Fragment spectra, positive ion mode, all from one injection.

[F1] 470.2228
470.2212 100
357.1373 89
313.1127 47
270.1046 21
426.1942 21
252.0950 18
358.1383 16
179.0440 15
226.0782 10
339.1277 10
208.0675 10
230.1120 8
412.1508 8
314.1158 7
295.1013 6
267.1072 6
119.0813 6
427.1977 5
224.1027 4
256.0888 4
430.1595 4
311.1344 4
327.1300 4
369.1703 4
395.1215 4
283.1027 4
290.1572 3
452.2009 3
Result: Likely formula C18H33N5O8 ([M+Na]+, ion C18H33N5NaO8+). This ion alone may not settle the call. Retention time: 1.0 min.
Annotated peaks: 470.2212 C18H33N5NaO8+ (precursor) | 426.1942 C16H29N5NaO7+ | 357.1373 C12H22N4NaO7+ | 339.1277 C12H20N4NaO6+ | 311.1344 C13H19N4O5+ | 295.1013 C10H16N4NaO5+ | 252.0950 C9H15N3NaO4+ | 224.1027 C10H14N3O3+ | 119.0813 C4H11N2O2+

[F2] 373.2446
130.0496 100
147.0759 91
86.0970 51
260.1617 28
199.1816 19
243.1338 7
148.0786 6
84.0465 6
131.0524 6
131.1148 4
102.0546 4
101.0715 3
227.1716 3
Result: Likely formula C17H32N4O5 ([M+H]+, ion C17H33N4O5+). Retention time: 1.0 min.
Annotated peaks: 243.1338 C11H19N2O4+ | 147.0759 C5H11N2O3+ | 130.0496 C5H8NO3+ | 86.0970 C5H12N+

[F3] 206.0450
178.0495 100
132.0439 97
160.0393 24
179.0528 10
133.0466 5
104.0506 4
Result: [M+H]+, C10H7NO4, O=C(O)c1cc(O)c2cccc(O)c2n1, xanthurenic acid [level 2]. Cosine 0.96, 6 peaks. Retention time: 1.1 min.
Annotated peaks: 178.0495 C9H8NO3+ | 160.0393 C9H6NO2+ | 132.0439 C8H6NO+

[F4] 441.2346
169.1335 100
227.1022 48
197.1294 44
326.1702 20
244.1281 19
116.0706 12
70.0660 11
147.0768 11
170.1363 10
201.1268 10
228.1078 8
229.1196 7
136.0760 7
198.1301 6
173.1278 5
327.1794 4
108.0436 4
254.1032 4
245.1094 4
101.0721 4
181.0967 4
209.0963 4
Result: Likely formula C20H32N4O7 ([M+H]+, ion C20H33N4O7+). Retention time: 1.2 min.
Possible structures for C20H32N4O7 [M+H]+ (probability): 14% CC(C)C(NC(=O)C1CCCN1)C(=O)NC(CCC(=O)O)C(=O)N1CCCC1C(=O)O (in silico) | 86% none of these
Annotated peaks: 327.1794 C17H27O6+ | 326.1702 C15H24N3O5+ | 244.1281 C10H18N3O4+ | 227.1022 C10H15N2O4+ | 201.1268 C14H17O+ | 173.1278 C8H17N2O2+ | 169.1335 C9H17N2O+ | 147.0768 C5H11N2O3+ | 136.0760 C8H10NO+ | 116.0706 C5H10NO2+ | 70.0660 C4H8N+

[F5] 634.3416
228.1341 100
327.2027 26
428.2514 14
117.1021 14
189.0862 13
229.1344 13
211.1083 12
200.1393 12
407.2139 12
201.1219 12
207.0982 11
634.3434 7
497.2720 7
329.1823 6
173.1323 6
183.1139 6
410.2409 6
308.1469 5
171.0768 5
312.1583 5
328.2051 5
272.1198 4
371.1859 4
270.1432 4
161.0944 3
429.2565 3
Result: Likely formula C26H47N7O11 ([M+H]+, ion C26H48N7O11+). Retention time: 1.2 min.
Possible structures for C26H47N7O11 [M+H]+ (probability): 17% CC(C)C(N)C(=O)NC(CCC(N)=O)C(=O)NC(C(=O)NC(C(=O)NC(CO)C(=O)NC(C(=O)O)C(C)O)C(C)O)C(C)C (in silico) | 83% none of these
Annotated peaks: 634.3434 C26H48N7O11+ (precursor) | 407.2139 C16H31N4O8+ | 329.1823 C14H25N4O5+ | 312.1583 C19H22NO3+ | 308.1469 C12H18N7O3+ | 272.1198 C6H18N5O7+ | 229.1344 C14H17N2O+ | 228.1341 C10H18N3O3+ | 211.1083 C10H15N2O3+ | 200.1393 C9H18N3O2+ | 189.0862 C7H13N2O4+ | 173.1323 C13H17+ | 171.0768 C7H11N2O3+ | 117.1021 C5H13N2O+

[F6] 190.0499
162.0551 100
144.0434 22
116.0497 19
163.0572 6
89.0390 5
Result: [M+H]+, C10H7NO3, O=C(O)c1cc(O)c2ccccc2n1, Kynurenic acid [level 2] Could also be 1-oxo-1,2-dihydroisoquinoline-3-carboxylic acid (O=C(O)c1cc2ccccc2c(=O)[nH]1). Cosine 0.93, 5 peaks. Retention time: 1.3 min.
Annotated peaks: 162.0551 C9H8NO2+ | 144.0434 C9H6NO+ | 116.0497 C8H6N+ | 89.0390 C7H5+

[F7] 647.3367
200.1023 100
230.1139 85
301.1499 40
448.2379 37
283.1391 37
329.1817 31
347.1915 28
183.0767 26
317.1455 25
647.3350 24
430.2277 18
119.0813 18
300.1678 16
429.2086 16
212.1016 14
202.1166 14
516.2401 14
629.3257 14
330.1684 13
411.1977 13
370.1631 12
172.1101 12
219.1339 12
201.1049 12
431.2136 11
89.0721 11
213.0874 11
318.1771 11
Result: Likely formula C26H46N8O11 ([M+H]+, ion C26H47N8O11+). Retention time: 1.4 min.
Possible structures for C26H46N8O11 [M+H]+ (probability): 19% CC(C)CC(NC(=O)C(CO)NC(=O)C(CCC(N)=O)NC(=O)C(NC(=O)C(CCC(N)=O)NC(=O)C(C)N)C(C)O)C(=O)O (in silico) | 81% none of these
Annotated peaks: 647.3350 C26H47N8O11+ (precursor) | 629.3257 C26H45N8O10+ | 516.2401 C20H34N7O9+ | 431.2136 C18H31N4O8+ | 370.1631 C18H26O8+• | 347.1915 C14H27N4O6+ | 318.1771 C12H24N5O5+ | 212.1016 C7H12N6O2+• | 200.1023 C8H14N3O3+ | 183.0767 C8H11N2O3+ | 119.0813 C4H11N2O2+

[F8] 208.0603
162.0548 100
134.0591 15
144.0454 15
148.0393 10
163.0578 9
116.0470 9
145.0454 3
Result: Likely formula C10H9NO4 ([M+H]+, ion C10H10NO4+). Likely class: Indoles and derivatives. Retention time: 1.7 min.
Possible structures for C10H9NO4 [M+H]+ (probability): 14% 2-(7-hydroxy-2-oxo-1,3-dihydroindol-3-yl)acetic acid, O=C(O)CC1C(=O)Nc2c(O)cccc21 | 5% 2-(6-hydroxy-2-oxo-1,3-dihydroindol-3-yl)acetic acid, O=C(O)CC1C(=O)Nc2cc(O)ccc21 | 3% 2-(5-hydroxy-2-oxo-1,3-dihydroindol-3-yl)acetic acid, O=C(O)CC1C(=O)Nc2ccc(O)cc21 (in silico) | 78% none of these
Annotated peaks: 162.0548 C9H8NO2+ | 148.0393 C8H6NO2+ | 134.0591 C8H8NO+

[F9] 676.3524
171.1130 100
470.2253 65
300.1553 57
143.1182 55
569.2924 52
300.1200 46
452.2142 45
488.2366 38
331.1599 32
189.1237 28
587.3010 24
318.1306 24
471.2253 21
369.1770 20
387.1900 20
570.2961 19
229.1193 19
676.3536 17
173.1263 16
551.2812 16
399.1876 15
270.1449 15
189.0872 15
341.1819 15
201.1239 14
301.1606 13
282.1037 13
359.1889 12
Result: Likely formula C28H49N7O12 ([M+H]+, ion C28H50N7O12+). Likely class: Carboxylic acids and derivatives. Retention time: 1.8 min.
Annotated peaks: 676.3536 C28H50N7O12+ (precursor) | 587.3010 C25H43N6O10+ | 569.2924 C25H41N6O9+ | 387.1900 C18H29NO8+• | 359.1889 C10H27N6O8+ | 229.1193 C11H13N6+ | 201.1239 C9H17N2O3+ | 189.1237 C8H17N2O3+ | 171.1130 C8H15N2O2+ | 143.1182 C7H15N2O+

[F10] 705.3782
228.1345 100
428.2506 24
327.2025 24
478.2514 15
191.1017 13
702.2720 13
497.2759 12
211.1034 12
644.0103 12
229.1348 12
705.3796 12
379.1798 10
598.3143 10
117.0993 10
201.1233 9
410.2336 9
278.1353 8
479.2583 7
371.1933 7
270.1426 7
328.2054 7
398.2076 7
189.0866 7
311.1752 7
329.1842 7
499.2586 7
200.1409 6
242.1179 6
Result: Likely formula C29H52N8O12 ([M+H]+, ion C29H53N8O12+). Retention time: 1.9 min.
Possible structures for C29H52N8O12 [M+H]+ (probability): 15% CC(NC(=O)C(NC(=O)C(CO)NC(=O)C(NC(=O)C(NC(=O)C(CCC(N)=O)NC(=O)C(N)C(C)C)C(C)C)C(C)O)C(C)O)C(=O)O (in silico) | 85% none of these
Annotated peaks: 705.3796 C29H53N8O12+ (precursor) | 598.3143 C23H46N6O12+• | 478.2514 C19H36N5O9+ | 410.2336 C14H32N7O7+ | 311.1752 C19H23N2O2+ | 242.1179 C15H16NO2+ | 228.1345 C10H18N3O3+ | 211.1034 C5H15N4O5+ | 201.1233 C9H17N2O3+ | 191.1017 C7H15N2O4+ | 189.0866 C7H13N2O4+

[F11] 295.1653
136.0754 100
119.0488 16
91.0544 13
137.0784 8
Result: C15H22N2O4, seen as [M+H]+. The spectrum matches H-Tyr-Leu-OH, CC(C)CC(NC(=O)C(N)Cc1ccc(O)cc1)C(=O)O (MSI level 2). The isomer H-Tyr-Ile-OH (CCC(C)C(NC(=O)C(N)Cc1ccc(O)cc1)C(=O)O) fits about as well. Retention time: 2.1 min.
Annotated peaks: 136.0754 C8H10NO+ | 119.0488 C8H7O+ | 91.0544 C7H7+

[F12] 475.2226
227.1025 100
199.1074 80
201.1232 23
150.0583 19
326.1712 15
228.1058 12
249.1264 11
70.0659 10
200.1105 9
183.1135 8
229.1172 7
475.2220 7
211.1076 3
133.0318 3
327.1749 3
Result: Likely formula C20H34N4O7S ([M+H]+, ion C20H35N4O7S+). Retention time: 2.3 min.
Possible structures for C20H34N4O7S [M+H]+ (probability): 23% CSCCC(NC(=O)C(NC(=O)C(CCC(=O)O)NC(=O)C1CCCN1)C(C)C)C(=O)O (in silico) | 77% none of these
Annotated peaks: 475.2220 C20H35N4O7S+ (precursor) | 326.1712 C15H24N3O5+ | 229.1172 C10H17N2O4+ | 227.1025 C10H15N2O4+ | 201.1232 C9H17N2O3+ | 199.1074 C9H15N2O3+ | 183.1135 C9H15N2O2+ | 150.0583 C5H12NO2S+ | 70.0659 C4H8N+

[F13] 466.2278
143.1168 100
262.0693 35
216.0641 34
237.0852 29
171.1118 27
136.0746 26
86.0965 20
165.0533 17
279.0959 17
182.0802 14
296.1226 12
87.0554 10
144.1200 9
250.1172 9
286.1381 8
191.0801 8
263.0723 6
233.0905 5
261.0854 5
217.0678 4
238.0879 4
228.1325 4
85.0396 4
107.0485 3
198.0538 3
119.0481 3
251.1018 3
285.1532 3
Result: Likely formula C21H31N5O7 ([M+H]+, ion C21H32N5O7+). Retention time: 2.7 min.
Possible structures for C21H31N5O7 [M+H]+ (probability): 17% CC(C)CC(NC(=O)CN)C(=O)NC(CC(N)=O)C(=O)NC(Cc1ccc(O)cc1)C(=O)O (in silico) | 3% CCC(C)C(NC(=O)CN)C(=O)NC(CC(N)=O)C(=O)NC(Cc1ccc(O)cc1)C(=O)O (in silico) | 80% none of these
Annotated peaks: 296.1226 C13H18N3O5+ | 286.1381 C12H20N3O5+ | 262.0693 C11H10N4O4+• | 250.1172 C12H16N3O3+ | 216.0641 C10H8N4O2+• | 182.0802 C9H12NO3+ | 171.1118 C8H15N2O2+ | 165.0533 C7H7N3O2+• | 136.0746 C6H8N4+• | 87.0554 C3H7N2O+ | 86.0965 C5H12N+

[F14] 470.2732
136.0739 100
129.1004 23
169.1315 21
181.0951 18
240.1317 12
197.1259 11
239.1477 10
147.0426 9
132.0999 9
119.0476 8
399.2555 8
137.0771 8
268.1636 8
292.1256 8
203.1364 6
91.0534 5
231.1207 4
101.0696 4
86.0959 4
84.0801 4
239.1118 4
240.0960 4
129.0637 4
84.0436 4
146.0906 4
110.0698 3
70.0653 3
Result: No annotation. Retention time: 2.9 min.

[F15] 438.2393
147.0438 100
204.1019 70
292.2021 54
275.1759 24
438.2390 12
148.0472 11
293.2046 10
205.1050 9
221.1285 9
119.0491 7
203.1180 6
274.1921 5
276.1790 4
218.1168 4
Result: [M+H]+ of Dicoumaroyl Spermidine (C25H31N3O4); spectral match. O=C(C=Cc1ccc(O)cc1)NCCCCNCCCNC(=O)C=Cc1ccc(O)cc1. Retention time: 3.3 min.
Annotated peaks: 438.2390 C25H32N3O4+ (precursor) | 292.2021 C16H26N3O2+ | 275.1759 C16H23N2O2+ | 274.1921 C16H24N3O+ | 221.1285 C12H17N2O2+ (*NCCCNC(=O)C=Cc1ccc(O)cc1) | 204.1019 C12H14NO2+ (*CCCNC(=O)C=Cc1ccc(O)cc1) | 203.1180 C12H15N2O+ | 147.0438 C9H7O2+ coumaroyl acylium | 119.0491 C8H7O+ (*C=Cc1ccc(O)cc1)

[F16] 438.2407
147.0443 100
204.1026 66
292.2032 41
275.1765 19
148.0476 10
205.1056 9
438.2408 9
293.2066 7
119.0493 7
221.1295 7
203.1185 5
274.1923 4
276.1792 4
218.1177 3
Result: [M+H]+ of Dicoumaroyl Spermidine (C25H31N3O4); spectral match. c1cc(C=CC(=O)NCCCCNCCCNC(=O)C=Cc2ccc(O)cc2)ccc1O. Retention time: 3.3 min.
Annotated peaks: 438.2408 C25H32N3O4+ (precursor) | 292.2032 C18H28O3+• | 275.1765 C16H23N2O2+ | 204.1026 C12H14NO2+ (*CCCNC(=O)C=Cc1ccc(O)cc1) | 203.1185 C12H15N2O+ | 147.0443 C9H7O2+ coumaroyl acylium | 119.0493 C8H7O+ (*C=Cc1ccc(O)cc1)

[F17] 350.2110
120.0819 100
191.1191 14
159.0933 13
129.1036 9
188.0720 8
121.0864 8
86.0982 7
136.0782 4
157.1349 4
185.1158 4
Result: Unknown. Retention time: 3.3 min.

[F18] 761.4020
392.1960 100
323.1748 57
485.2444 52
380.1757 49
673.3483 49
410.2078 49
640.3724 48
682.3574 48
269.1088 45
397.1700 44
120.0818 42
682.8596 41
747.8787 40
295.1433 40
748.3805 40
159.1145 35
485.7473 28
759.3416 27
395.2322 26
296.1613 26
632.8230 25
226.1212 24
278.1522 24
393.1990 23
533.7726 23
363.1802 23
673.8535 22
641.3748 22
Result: No annotation. Retention time: 3.9 min.

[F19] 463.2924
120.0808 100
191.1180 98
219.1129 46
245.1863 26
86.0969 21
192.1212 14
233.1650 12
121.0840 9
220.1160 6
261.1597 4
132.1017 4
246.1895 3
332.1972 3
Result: Likely formula C24H38N4O5 ([M+H]+, ion C24H39N4O5+). Retention time: 3.9 min.
Possible structures for C24H38N4O5 [M+H]+ (probability): 14% CC(C)CC(NC(=O)C(CC(C)C)NC(=O)C(Cc1ccccc1)NC(=O)C(C)N)C(=O)O (in silico) | 4% CCC(C)C(NC(=O)C(CC(C)C)NC(=O)C(Cc1ccccc1)NC(=O)C(C)N)C(=O)O (in silico) | 82% none of these
Annotated peaks: 261.1597 C15H21N2O2+ | 245.1863 C12H25N2O3+ | 233.1650 C14H21N2O+ | 219.1129 C12H15N2O2+ | 191.1180 C11H15N2O+ | 120.0808 C8H10N+ | 86.0969 C5H12N+

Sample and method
Source: Mus musculus
MS platform: impact
Sample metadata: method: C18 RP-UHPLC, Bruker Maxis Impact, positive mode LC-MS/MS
